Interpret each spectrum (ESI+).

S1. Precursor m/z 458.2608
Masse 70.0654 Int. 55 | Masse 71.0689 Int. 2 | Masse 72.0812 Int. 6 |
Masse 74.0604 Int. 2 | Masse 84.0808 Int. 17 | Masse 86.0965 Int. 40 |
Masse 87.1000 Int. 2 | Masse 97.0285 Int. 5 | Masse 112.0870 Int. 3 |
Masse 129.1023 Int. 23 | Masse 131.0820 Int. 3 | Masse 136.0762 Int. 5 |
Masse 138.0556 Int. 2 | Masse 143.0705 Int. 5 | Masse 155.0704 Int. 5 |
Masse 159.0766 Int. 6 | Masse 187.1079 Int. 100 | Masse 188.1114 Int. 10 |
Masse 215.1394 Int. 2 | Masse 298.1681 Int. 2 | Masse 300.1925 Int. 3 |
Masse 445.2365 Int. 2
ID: The ion is C20H36N5O7+. RT = 2.1 min.
Peak formulas, by exact mass: 70.0654 C4H8N+; 72.0812 C4H10N+; 84.0808 C5H10N+; 86.0965 C5H12N+; 97.0285 C5H5O2+; 129.1023 C6H13N2O+; 136.0762 C8H10NO+; 143.0705 C7H11O3+; 155.0704 C8H11O3+; 159.0766 C6H11N2O3+; 187.1079 C8H15N2O3+

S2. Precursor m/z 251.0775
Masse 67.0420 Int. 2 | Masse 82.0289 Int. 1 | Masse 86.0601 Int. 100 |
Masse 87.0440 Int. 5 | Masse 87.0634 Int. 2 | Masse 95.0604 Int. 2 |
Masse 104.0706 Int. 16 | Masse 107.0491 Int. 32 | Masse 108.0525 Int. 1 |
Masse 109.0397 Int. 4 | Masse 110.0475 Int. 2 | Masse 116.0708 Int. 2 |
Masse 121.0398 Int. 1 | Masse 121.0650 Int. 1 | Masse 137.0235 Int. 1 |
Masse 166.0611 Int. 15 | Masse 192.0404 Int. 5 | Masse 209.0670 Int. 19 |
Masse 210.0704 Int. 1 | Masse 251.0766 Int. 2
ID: Best ion formula, uncertain: C10H11N4O4+. RT = 2.2 min.
Peak formulas, by exact mass: 86.0601 C4H8NO+; 87.0440 C4H7O2+; 107.0491 C7H7O+; 109.0397 C5H5N2O+; 166.0611 C7H8N3O2+; 192.0404 C8H6N3O3+; 209.0670 C8H9N4O3+; 251.0766 C10H11N4O4+ (precursor)

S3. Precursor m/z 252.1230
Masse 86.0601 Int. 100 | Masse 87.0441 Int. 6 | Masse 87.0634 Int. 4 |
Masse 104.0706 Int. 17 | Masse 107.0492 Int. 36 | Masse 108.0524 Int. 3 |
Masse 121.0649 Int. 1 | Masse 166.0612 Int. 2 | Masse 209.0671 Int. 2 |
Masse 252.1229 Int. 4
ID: C13H18NO4+; most likely C13H17NO4 as [M+H]+. No structure assigned. Class: Carboxylic acids and derivatives. RT = 2.2 min.
Peak formulas, by exact mass: 86.0601 C4H8NO+; 87.0441 C4H7O2+; 104.0706 C4H10NO2+; 107.0492 C7H7O+; 252.1229 C13H18NO4+ (precursor)
Possible structures for C13H17NO4 [M+H]+ (probability): O=C(O)CCCNC(=O)CCc1ccc(O)cc1 (in silico) 0.21; something else 0.79

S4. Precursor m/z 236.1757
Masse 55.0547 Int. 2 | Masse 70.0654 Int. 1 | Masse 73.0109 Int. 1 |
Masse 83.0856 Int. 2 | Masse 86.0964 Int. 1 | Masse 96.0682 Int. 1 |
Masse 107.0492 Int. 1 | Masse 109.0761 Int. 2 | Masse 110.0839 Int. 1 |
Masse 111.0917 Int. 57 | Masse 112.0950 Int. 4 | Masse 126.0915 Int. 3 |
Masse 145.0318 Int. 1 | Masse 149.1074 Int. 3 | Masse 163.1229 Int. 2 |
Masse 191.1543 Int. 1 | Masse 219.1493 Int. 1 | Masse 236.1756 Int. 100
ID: The ion is C13H22N3O+. RT = 2.2 min.
Peak formulas, by exact mass: 111.0917 C6H11N2+; 126.0915 C7H12NO+; 149.1074 C9H13N2+; 236.1756 C13H22N3O+ (precursor)

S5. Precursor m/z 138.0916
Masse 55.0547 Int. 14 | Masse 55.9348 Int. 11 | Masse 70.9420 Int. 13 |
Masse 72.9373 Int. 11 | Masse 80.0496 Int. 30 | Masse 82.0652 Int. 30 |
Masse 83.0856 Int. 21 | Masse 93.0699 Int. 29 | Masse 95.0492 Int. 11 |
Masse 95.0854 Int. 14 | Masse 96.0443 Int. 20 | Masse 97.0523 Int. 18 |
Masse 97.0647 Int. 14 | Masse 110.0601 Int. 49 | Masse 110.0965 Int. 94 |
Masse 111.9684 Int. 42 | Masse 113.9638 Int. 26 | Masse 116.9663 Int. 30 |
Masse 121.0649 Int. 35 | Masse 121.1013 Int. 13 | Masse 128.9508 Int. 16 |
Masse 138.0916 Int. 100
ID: The ion is C8H12NO+. May be an in-source fragment. RT = 2.2 min.
Peak formulas, by exact mass: 55.0547 C4H7+; 80.0496 C5H6N+; 82.0652 C5H8N+; 83.0856 C6H11+; 93.0699 C7H9+; 95.0492 C6H7O+; 95.0854 C7H11+; 96.0443 C5H6NO+; 97.0647 C6H9O+; 110.0601 C6H8NO+; 110.0965 C7H12N+; 121.0649 C8H9O+; 138.0916 C8H12NO+ (precursor)

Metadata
Species: Homo sapiens
MS platform: Q Exactive
Preparation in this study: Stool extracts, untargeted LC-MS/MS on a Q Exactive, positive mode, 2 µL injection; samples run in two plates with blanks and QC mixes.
Clinical group: schizophrenia
Method: positive mode, Q Exactive
Material: stool
Dataset: Schizophrenia and aging study
